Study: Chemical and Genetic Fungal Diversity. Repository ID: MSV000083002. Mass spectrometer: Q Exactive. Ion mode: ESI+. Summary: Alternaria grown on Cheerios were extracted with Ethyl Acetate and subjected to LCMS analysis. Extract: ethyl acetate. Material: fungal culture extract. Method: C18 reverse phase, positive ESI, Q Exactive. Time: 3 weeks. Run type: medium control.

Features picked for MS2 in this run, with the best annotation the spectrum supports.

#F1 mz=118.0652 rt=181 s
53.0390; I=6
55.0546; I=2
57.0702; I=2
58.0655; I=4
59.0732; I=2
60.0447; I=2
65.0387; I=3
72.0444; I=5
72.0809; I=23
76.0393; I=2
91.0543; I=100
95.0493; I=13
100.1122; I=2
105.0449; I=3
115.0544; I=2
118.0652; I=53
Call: Composition C8H8N+; not identified further. (p = 1.00).
Peaks:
118.0652: C8H8N+ precursor
91.0543: C7H7+ (HCN lost)
53.0390: C4H5+ (C4H3N lost)

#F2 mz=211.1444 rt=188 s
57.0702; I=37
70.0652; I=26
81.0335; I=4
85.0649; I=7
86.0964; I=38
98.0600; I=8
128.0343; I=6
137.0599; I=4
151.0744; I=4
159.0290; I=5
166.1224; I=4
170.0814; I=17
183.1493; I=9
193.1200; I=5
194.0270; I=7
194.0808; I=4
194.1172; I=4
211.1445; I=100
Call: C11H19N2O2+; most likely C11H18N2O2 as [M+H]+. No structure assigned. Class: Carboxylic acids and derivatives. (p = 0.94).
Structure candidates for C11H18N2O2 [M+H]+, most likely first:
29% Cyclo(proline-leucine), CC(C)CC1NC(=O)C2CCCN2C1=O
4% CC(C)CC1C(=O)NC2CCCN2C1=O
67% not listed
Peaks:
211.1445: C11H19N2O2+ precursor
194.1172: C11H16NO2+ (NH3 lost)
183.1493: C10H19N2O+ (CO lost)
166.1224: C10H16NO+ (CH3NO lost)
151.0744: C9H11O2+ (C2H8N2 lost)
137.0599: C8H9O2+ (C3H10N2 lost)
98.0600: C5H8NO+ (C6H11NO lost)
86.0964: C5H12N+ (C6H7NO2 lost)
85.0649: C5H9O+ (C6H10N2O lost)
81.0335: C5H5O+ (C6H14N2O lost)
70.0652: C4H8N+ (C7H11NO2 lost)
57.0702: C4H9+ (C7H10N2O2 lost)

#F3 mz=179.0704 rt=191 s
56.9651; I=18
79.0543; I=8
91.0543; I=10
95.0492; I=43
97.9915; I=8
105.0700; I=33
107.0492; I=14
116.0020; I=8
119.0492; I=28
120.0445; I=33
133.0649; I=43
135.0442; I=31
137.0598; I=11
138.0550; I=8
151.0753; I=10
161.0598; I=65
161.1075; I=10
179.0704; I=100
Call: C10H11O3+; most likely C10H10O3 as [M+H]+. No structure assigned. (p = 0.88).
Peaks:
179.0704: C10H11O3+ precursor
161.0598: C10H9O2+ (H2O lost)
151.0753: C9H11O2+ (CO lost)
137.0598: C8H9O2+ (C2H2O lost)
135.0442: C8H7O2+ (C2H4O lost)
133.0649: C9H9O+ (CH2O2 lost)
119.0492: C8H7O+ (C2H4O2 lost)
107.0492: C7H7O+ (C3H4O2 lost)
105.0700: C8H9+ (C2H2O3 lost)
95.0492: C6H7O+ (C4H4O2 lost)
91.0543: C7H7+ (C3H4O3 lost)
79.0543: C6H7+ (C4H4O3 lost)

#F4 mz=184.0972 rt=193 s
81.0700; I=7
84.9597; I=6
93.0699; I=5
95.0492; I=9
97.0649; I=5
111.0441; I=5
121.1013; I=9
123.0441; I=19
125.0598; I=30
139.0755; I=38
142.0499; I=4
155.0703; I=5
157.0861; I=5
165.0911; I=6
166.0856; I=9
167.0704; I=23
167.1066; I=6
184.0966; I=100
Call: C9H14NO3+; most likely C9H13NO3 as [M+H]+. No structure assigned. (p = 0.92).
Structure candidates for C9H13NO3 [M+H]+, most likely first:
20% 3-Aipta, CC(=O)C1=C(O)C(C(C)C)NC1=O
80% not listed
Peaks:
184.0966: C9H14NO3+ precursor
167.0704: C9H11O3+ (NH3 lost)
166.0856: C9H12NO2+ (H2O lost)
157.0861: C8H13O3+ (HCN lost)
155.0703: C8H11O3+ (CH3N lost)
142.0499: C6H8NO3+ (C3H6 lost)
139.0755: C8H11O2+ (CH3NO lost)
125.0598: C7H9O2+ (C2H5NO lost)
123.0441: C7H7O2+ (C2H7NO lost)
111.0441: C6H7O2+ (C3H7NO lost)
97.0649: C6H9O+ (C3H5NO2 lost)
95.0492: C6H7O+ (C3H7NO2 lost)
93.0699: C7H9+ (C2H5NO3 lost)
81.0700: C6H9+ (C3H5NO3 lost)

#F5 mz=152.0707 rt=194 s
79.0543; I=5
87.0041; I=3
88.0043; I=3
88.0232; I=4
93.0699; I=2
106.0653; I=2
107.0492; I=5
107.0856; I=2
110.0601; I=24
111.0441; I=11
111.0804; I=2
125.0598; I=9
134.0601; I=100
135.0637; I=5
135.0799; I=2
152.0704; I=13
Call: C8H10NO2+; most likely C8H9NO2 as [M+H]+. No structure assigned. (p = 0.89).
Structure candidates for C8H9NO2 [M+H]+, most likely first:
27% Acetaminophen, CC(=O)Nc1ccc(O)cc1
6% 2-Acetamidophenol, CC(=O)Nc1ccccc1O
67% not listed
Peaks:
152.0704: C8H10NO2+ precursor
134.0601: C8H8NO+ (H2O lost)
125.0598: C7H9O2+ (HCN lost)
111.0441: C6H7O2+ (C2H3N lost)
110.0601: C6H8NO+ (C2H2O lost)
107.0492: C7H7O+ (CH3NO lost)
79.0543: C6H7+ (C2H3NO2 lost)

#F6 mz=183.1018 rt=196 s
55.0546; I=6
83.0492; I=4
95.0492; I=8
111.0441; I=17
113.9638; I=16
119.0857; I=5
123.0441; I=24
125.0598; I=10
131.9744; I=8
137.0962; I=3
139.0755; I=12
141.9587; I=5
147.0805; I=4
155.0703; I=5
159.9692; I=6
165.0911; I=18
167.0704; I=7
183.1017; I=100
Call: Composition C10H15O3+; not identified further. (p = 1.00).
Peaks:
183.1017: C10H15O3+ precursor
167.0704: C9H11O3+ (CH4 lost)
165.0911: C10H13O2+ (H2O lost)
155.0703: C8H11O3+ (C2H4 lost)
147.0805: C10H11O+ (2 H2O lost)
139.0755: C8H11O2+ (C2H4O lost)
137.0962: C9H13O+ (CH2O2 lost)
125.0598: C7H9O2+ (C3H6O lost)
123.0441: C7H7O2+ (C3H8O lost)
119.0857: C9H11+ (CH2O2 + H2O lost)
111.0441: C6H7O2+ (C4H8O lost)
95.0492: C6H7O+ (C4H8O2 lost)
83.0492: C5H7O+ (C5H8O2 lost)
55.0546: C4H7+ (C6H8O3 lost)

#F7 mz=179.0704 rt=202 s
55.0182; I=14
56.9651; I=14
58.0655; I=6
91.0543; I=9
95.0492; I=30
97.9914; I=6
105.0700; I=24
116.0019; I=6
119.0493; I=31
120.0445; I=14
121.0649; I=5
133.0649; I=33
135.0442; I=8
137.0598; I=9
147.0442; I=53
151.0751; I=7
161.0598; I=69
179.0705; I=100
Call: Formula C10H10O3, ion [M+H]+. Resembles Coniferyl aldehyde (COc1cc(C=CC=O)ccc1O) but not peak for peak; possibly an isomer. Compound class: Benzenoids / Phenols.
Peaks:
179.0705: C10H11O3+ precursor
161.0598: C10H9O2+ (H2O lost)
151.0751: C9H11O2+ (CO lost)
147.0442: C9H7O2+ (CH4O lost)
137.0598: C8H9O2+ (C2H2O lost)
133.0649: C9H9O+ (CH2O2 lost)
121.0649: C8H9O+ (C2H2O2 lost)
119.0493: C8H7O+ (C2H4O2 lost)
105.0700: C8H9+ (C2H2O3 lost)
95.0492: C6H7O+ (C4H4O2 lost)
91.0543: C7H7+ (C3H4O3 lost)
55.0182: C3H3O+ (C7H8O2 lost)

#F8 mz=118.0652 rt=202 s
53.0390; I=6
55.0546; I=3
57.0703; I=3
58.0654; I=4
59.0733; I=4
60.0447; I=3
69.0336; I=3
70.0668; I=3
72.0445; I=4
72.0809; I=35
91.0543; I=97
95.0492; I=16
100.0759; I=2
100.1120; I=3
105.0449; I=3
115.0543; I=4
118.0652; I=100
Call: Composition C8H8N+; not identified further. (p = 1.00).
Peaks:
118.0652: C8H8N+ precursor
91.0543: C7H7+ (HCN lost)
53.0390: C4H5+ (C4H3N lost)

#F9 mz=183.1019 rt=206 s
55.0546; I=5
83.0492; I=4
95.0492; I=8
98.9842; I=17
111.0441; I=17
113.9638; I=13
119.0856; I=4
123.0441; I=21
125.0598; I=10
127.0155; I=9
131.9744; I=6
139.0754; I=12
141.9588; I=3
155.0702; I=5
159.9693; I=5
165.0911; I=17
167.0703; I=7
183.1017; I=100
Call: Composition C10H15O3+; not identified further. (p = 1.00).
Peaks:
183.1017: C10H15O3+ precursor
167.0703: C9H11O3+ (CH4 lost)
165.0911: C10H13O2+ (H2O lost)
155.0702: C8H11O3+ (C2H4 lost)
139.0754: C8H11O2+ (C2H4O lost)
125.0598: C7H9O2+ (C3H6O lost)
123.0441: C7H7O2+ (C3H8O lost)
119.0856: C9H11+ (CH2O2 + H2O lost)
111.0441: C6H7O2+ (C4H8O lost)
95.0492: C6H7O+ (C4H8O2 lost)
83.0492: C5H7O+ (C5H8O2 lost)
55.0546: C4H7+ (C6H8O3 lost)

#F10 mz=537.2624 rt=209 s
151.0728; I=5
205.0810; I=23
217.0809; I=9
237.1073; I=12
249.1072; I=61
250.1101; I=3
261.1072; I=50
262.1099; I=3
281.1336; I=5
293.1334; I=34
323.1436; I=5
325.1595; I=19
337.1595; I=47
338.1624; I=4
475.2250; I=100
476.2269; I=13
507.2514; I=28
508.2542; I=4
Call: Unknown.

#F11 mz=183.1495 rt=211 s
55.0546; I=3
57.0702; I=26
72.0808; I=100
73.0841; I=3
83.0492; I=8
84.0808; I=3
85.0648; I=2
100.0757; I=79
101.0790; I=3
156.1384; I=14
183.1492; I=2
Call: Composition C10H19N2O+; not identified further. (p = 1.00).
Peaks:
183.1492: C10H19N2O+ precursor
156.1384: C9H18NO+ (HCN lost)
100.0757: C5H10NO+ (C5H9N lost)
83.0492: C5H7O+ (C5H12N2 lost)
72.0808: C4H10N+ (C6H9NO lost)
57.0702: C4H9+ (C6H10N2O lost)

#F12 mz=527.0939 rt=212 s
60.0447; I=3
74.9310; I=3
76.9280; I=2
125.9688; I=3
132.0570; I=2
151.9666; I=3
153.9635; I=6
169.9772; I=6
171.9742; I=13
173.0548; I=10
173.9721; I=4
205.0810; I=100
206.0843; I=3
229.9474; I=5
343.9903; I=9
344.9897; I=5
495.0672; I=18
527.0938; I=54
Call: No annotation.

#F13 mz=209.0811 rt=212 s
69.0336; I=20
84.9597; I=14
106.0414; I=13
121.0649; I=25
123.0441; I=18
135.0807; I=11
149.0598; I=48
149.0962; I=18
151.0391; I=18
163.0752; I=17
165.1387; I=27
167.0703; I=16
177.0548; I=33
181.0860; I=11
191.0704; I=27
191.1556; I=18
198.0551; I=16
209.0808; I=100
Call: Level 4: C11H13O4+.
Peaks:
209.0808: C11H13O4+ precursor
191.0704: C11H11O3+ (H2O lost)
181.0860: C10H13O3+ (CO lost)
177.0548: C10H9O3+ (CH4O lost)
167.0703: C9H11O3+ (C2H2O lost)
163.0752: C10H11O2+ (CH2O2 lost)
151.0391: C8H7O3+ (C3H6O lost)
149.0598: C9H9O2+ (C2H4O2 lost)
135.0807: C9H11O+ (C2H2O3 lost)
123.0441: C7H7O2+ (C4H6O2 lost)
121.0649: C8H9O+ (C3H4O3 lost)
106.0414: C7H6O+•
69.0336: C4H5O+ (C7H8O3 lost)

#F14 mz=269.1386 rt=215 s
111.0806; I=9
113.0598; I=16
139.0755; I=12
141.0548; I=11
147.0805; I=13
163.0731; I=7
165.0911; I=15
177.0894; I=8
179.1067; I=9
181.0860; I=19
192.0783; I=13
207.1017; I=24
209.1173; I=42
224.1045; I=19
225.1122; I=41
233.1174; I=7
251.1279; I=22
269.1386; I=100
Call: Composition C14H21O5+; not identified further. (p = 1.00).
Peaks:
269.1386: C14H21O5+ precursor
251.1279: C14H19O4+ (H2O lost)
233.1174: C14H17O3+ (2 H2O lost)
225.1122: C12H17O4+ (C2H4O lost)
224.1045: C12H16O4+•
209.1173: C12H17O3+ (C2H4O2 lost)
207.1017: C12H15O3+ (C2H6O2 lost)
192.0783: C11H12O3+•
181.0860: C10H13O3+ (C4H8O2 lost)
179.1067: C11H15O2+ (C3H6O3 lost)
165.0911: C10H13O2+ (C4H8O3 lost)
147.0805: C10H11O+ (C4H10O4 lost)
141.0548: C7H9O3+ (C7H12O2 lost)
139.0755: C8H11O2+ (C6H10O3 lost)
113.0598: C6H9O2+ (C8H12O3 lost)
111.0806: C7H11O+ (C7H10O4 lost)

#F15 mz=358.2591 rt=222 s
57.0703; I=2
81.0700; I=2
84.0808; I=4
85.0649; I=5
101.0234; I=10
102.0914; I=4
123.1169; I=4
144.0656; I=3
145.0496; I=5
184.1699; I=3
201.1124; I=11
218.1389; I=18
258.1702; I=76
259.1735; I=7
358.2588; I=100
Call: C19H36NO5+; most likely C19H35NO5 as [M+H]+. No structure assigned. (p = 0.99).
Structure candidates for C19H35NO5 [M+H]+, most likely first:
20% CCCCOC(=O)CCC(=O)OCCN1C(C)(C)CC(O)CC1(C)C (in silico)
3% CC(C)COC(=O)CCC(=O)OCCN1C(C)(C)CC(O)CC1(C)C (in silico)
77% not listed
Peaks:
358.2588: C19H36NO5+ precursor
258.1702: C13H24NO4+ (C6H12O lost)
218.1389: C10H20NO4+ (C9H16O lost)
201.1124: C10H17O4+ (C9H19NO lost)
184.1699: C11H22NO+ (C8H14O4 lost)
145.0496: C6H9O4+
123.1169: C9H15+
102.0914: C5H12NO+
101.0234: C4H5O3+
85.0649: C5H9O+
84.0808: C5H10N+

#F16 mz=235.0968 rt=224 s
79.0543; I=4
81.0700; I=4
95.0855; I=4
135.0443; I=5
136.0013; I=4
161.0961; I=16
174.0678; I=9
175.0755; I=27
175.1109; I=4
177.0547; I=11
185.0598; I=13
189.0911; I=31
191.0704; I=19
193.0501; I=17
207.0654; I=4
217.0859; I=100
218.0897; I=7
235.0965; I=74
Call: C13H15O4+; most likely C13H14O4 as [M+H]+. No structure assigned. (p = 0.82).
Peaks:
235.0965: C13H15O4+ precursor
217.0859: C13H13O3+ (H2O lost)
193.0501: C10H9O4+ (C3H6 lost)
191.0704: C11H11O3+ (C2H4O lost)
189.0911: C12H13O2+ (CH2O2 lost)
185.0598: C12H9O2+ (CH6O2 lost)
177.0547: C10H9O3+ (C3H6O lost)
175.0755: C11H11O2+ (C2H4O2 lost)
161.0961: C11H13O+ (C2H2O3 lost)
135.0443: C8H7O2+ (C5H8O2 lost)

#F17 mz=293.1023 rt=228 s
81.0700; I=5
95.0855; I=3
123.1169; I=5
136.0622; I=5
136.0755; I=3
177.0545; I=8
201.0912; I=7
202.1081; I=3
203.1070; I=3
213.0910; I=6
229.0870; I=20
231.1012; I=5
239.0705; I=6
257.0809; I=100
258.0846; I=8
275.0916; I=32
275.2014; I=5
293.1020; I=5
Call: Tentative: Altenuene (C15H16O6, [M+H]+), COc1cc(O)c2c(c1)C1=CC(O)C(O)CC1(C)OC2=O, or a close isomer. Compound class: Organoheterocyclic compounds / Benzopyrans.
Peaks:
293.1020: C15H17O6+ precursor
275.0916: C15H15O5+ (H2O lost)
257.0809: C15H13O4+ (2 H2O lost)
239.0705: C15H11O3+ (3 H2O lost)
231.1012: C14H15O3+ (CH2O3 lost)
229.0870: C14H13O3+ (CH2O2 + H2O lost)
213.0910: C14H13O2+ (CH4O4 lost)
203.1070: C13H15O2+ (C2H2O4 lost)
201.0912: C13H13O2+ (C2H4O4 lost)

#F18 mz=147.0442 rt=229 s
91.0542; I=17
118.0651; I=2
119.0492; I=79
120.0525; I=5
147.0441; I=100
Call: Composition C9H7O2+; not identified further. (p = 1.00).
Peaks:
147.0441: C9H7O2+ precursor
119.0492: C8H7O+ (CO lost)
91.0542: C7H7+ (C2O2 lost)

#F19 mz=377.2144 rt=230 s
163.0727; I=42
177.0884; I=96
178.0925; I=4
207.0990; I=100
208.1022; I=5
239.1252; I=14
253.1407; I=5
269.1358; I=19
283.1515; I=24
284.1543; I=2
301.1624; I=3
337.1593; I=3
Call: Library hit: COCN(CO)c1nc(N(COC)COC)nc(N(COC)COC)n1; C14H28N6O6; [M+H]+.
Peaks:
301.1624: C11H21N6O4+ (C3H8O2 lost)
283.1515: C11H19N6O3+ (C3H10O3 lost)
207.0990: C8H11N6O+ (C6H18O5 lost)
177.0884: C7H9N6+
163.0727: C6H7N6+

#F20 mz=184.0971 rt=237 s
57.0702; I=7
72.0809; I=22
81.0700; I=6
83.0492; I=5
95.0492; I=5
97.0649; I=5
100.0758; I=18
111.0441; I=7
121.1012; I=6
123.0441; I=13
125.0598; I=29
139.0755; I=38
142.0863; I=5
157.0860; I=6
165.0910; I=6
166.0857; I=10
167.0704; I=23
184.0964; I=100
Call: Composition C9H14NO3+; not identified further. (p = 1.00).
Peaks:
184.0964: C9H14NO3+ precursor
167.0704: C9H11O3+ (NH3 lost)
166.0857: C9H12NO2+ (H2O lost)
157.0860: C8H13O3+ (HCN lost)
142.0863: C7H12NO2+ (C2H2O lost)
139.0755: C8H11O2+ (CH3NO lost)
125.0598: C7H9O2+ (C2H5NO lost)
123.0441: C7H7O2+ (C2H7NO lost)
111.0441: C6H7O2+ (C3H7NO lost)
100.0758: C5H10NO+ (C4H4O2 lost)
97.0649: C6H9O+ (C3H5NO2 lost)
95.0492: C6H7O+ (C3H7NO2 lost)
83.0492: C5H7O+ (C4H7NO2 lost)
81.0700: C6H9+ (C3H5NO3 lost)
72.0809: C4H10N+ (C5H4O3 lost)
57.0702: C4H9+ (C5H5NO3 lost)

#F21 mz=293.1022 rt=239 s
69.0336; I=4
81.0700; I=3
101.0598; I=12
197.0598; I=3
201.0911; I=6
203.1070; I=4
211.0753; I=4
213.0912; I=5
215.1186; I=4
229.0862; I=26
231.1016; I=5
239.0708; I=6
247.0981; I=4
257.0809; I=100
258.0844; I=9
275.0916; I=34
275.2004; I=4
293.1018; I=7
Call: Level 3: C15H16O6 | [M+H]+ | Altenuene or isomer | COc1cc(O)c2c(c1)C1=CC(O)C(O)CC1(C)OC2=O.
Peaks:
293.1018: C15H17O6+ precursor
275.0916: C15H15O5+ (H2O lost)
257.0809: C15H13O4+ (2 H2O lost)
239.0708: C15H11O3+ (3 H2O lost)
231.1016: C14H15O3+ (CH2O3 lost)
229.0862: C14H13O3+ (CH2O2 + H2O lost)
213.0912: C14H13O2+ (CH4O4 lost)
211.0753: C14H11O2+ (CH6O4 lost)
203.1070: C13H15O2+ (C2H2O4 lost)
201.0911: C13H13O2+ (C2H4O4 lost)
197.0598: C13H9O2+ (C2H8O4 lost)
69.0336: C4H5O+

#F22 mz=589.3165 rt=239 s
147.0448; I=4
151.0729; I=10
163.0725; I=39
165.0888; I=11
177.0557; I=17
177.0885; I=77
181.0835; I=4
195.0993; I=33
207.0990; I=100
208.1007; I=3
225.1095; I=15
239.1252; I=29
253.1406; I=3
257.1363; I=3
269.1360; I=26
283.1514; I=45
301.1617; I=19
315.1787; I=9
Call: No annotation.

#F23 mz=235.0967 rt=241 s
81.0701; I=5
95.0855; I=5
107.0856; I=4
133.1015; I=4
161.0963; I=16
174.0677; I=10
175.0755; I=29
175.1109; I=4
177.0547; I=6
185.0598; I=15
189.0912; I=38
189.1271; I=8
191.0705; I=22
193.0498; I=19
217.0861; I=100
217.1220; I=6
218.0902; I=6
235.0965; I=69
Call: C13H15O4+; most likely C13H14O4 as [M+H]+. No structure assigned. (p = 0.83).
Peaks:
235.0965: C13H15O4+ precursor
217.0861: C13H13O3+ (H2O lost)
193.0498: C10H9O4+ (C3H6 lost)
191.0705: C11H11O3+ (C2H4O lost)
189.0912: C12H13O2+ (CH2O2 lost)
185.0598: C12H9O2+ (CH6O2 lost)
177.0547: C10H9O3+ (C3H6O lost)
175.0755: C11H11O2+ (C2H4O2 lost)
161.0963: C11H13O+ (C2H2O3 lost)
133.1015: C10H13+ (C3H2O4 lost)
107.0856: C8H11+ (C5H4O4 lost)
95.0855: C7H11+ (C6H4O4 lost)
81.0701: C6H9+ (C7H6O4 lost)

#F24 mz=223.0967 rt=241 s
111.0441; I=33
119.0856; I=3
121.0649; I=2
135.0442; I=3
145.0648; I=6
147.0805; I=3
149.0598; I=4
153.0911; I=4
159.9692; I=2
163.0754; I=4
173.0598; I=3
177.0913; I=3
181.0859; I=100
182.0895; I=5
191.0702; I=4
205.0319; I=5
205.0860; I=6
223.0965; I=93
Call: Composition C12H15O4+; not identified further. (p = 1.00).
Peaks:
223.0965: C12H15O4+ precursor
205.0860: C12H13O3+ (H2O lost)
181.0859: C10H13O3+ (C2H2O lost)
149.0598: C9H9O2+ (C3H6O2 lost)
145.0648: C10H9O+ (C2H6O3 lost)
111.0441: C6H7O2+ (C6H8O2 lost)

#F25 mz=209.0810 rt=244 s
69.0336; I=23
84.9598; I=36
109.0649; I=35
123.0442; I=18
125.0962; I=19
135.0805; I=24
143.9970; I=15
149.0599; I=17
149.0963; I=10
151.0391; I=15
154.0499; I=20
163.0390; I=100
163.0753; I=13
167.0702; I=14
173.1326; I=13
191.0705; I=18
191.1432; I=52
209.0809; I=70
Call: C11H13O4+; most likely C11H12O4 as [M+H]+. No structure assigned. (p = 0.98).
Structure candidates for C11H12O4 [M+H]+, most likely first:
28% Ethyl caffeate, CCOC(=O)C=Cc1ccc(O)c(O)c1
7% ethyl (E)-3-(2,5-dihydroxyphenyl)prop-2-enoate, CCOC(=O)C=Cc1cc(O)ccc1O
65% not listed
Peaks:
209.0809: C11H13O4+ precursor
191.0705: C11H11O3+ (H2O lost)
167.0702: C9H11O3+ (C2H2O lost)
163.0753: C10H11O2+ (CH2O2 lost)
163.0390: C9H7O3+ (C2H6O lost)
151.0391: C8H7O3+ (C3H6O lost)
149.0599: C9H9O2+ (C2H4O2 lost)
135.0805: C9H11O+ (C2H2O3 lost)
125.0962: C8H13O+ (C3O3 lost)
123.0442: C7H7O2+ (C4H6O2 lost)
109.0649: C7H9O+ (C4H4O3 lost)
69.0336: C4H5O+ (C7H8O3 lost)

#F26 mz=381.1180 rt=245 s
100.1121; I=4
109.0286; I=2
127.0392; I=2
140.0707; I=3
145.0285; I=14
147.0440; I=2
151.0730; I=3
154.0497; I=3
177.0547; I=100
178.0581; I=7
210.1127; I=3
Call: Composition C18H21O9+; not identified further. (p = 0.96).
Peaks:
177.0547: C10H9O3+
145.0285: C9H5O2+

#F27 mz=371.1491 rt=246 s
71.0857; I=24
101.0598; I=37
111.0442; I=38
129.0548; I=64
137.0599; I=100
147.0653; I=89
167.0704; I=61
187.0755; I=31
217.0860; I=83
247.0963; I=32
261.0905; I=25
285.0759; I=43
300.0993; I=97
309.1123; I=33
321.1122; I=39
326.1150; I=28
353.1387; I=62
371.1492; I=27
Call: Precursor ion composition C21H23O6+; no structure assigned.
Peaks:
371.1492: C21H23O6+ precursor
353.1387: C21H21O5+ (H2O lost)
326.1150: C19H18O5+•
321.1122: C20H17O4+ (CH6O2 lost)
309.1123: C19H17O4+ (C2H6O2 lost)
300.0993: C17H16O5+•
285.0759: C16H13O5+ (C5H10O lost)
261.0905: C18H13O2+ (C3H10O4 lost)
247.0963: C14H15O4+ (C7H8O2 lost)
217.0860: C13H13O3+ (C8H10O3 lost)
187.0755: C12H11O2+ (C9H12O4 lost)
167.0704: C9H11O3+
147.0653: C6H11O4+
137.0599: C8H9O2+
129.0548: C6H9O3+
111.0442: C6H7O2+
101.0598: C5H9O2+
71.0857: C5H11+

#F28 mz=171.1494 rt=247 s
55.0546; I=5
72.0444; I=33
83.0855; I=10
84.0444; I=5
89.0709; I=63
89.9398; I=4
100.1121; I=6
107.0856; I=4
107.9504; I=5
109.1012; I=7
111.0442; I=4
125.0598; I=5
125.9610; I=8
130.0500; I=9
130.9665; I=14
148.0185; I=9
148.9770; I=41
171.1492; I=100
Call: Composition C9H19N2O+; not identified further. (p = 0.96).
Structure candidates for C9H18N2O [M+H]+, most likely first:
18% 3-Cyclohexyl-1,1-dimethylurea, CN(C)C(=O)NC1CCCCC1
82% not listed
Peaks:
171.1492: C9H19N2O+ precursor
109.1012: C8H13+ (CH6N2O lost)
107.0856: C8H11+ (CH8N2O lost)
100.1121: C6H14N+ (C3H5NO lost)
89.0709: C3H9N2O+ (C6H10 lost)
84.0444: C4H6NO+ (C5H13N lost)
83.0855: C6H11+ (C3H8N2O lost)
72.0444: C3H6NO+ (C6H13N lost)
55.0546: C4H7+ (C5H12N2O lost)

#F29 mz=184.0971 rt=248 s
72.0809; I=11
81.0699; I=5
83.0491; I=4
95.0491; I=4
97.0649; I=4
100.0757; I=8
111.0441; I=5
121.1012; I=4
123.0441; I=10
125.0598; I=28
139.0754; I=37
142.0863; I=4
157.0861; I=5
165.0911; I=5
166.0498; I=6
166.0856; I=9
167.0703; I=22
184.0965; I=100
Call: Composition C9H14NO3+; not identified further. (p = 1.00).
Peaks:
184.0965: C9H14NO3+ precursor
167.0703: C9H11O3+ (NH3 lost)
166.0856: C9H12NO2+ (H2O lost)
157.0861: C8H13O3+ (HCN lost)
142.0863: C7H12NO2+ (C2H2O lost)
139.0754: C8H11O2+ (CH3NO lost)
125.0598: C7H9O2+ (C2H5NO lost)
123.0441: C7H7O2+ (C2H7NO lost)
111.0441: C6H7O2+ (C3H7NO lost)
100.0757: C5H10NO+ (C4H4O2 lost)
97.0649: C6H9O+ (C3H5NO2 lost)
95.0491: C6H7O+ (C3H7NO2 lost)
83.0491: C5H7O+ (C4H7NO2 lost)
81.0699: C6H9+ (C3H5NO3 lost)
72.0809: C4H10N+ (C5H4O3 lost)
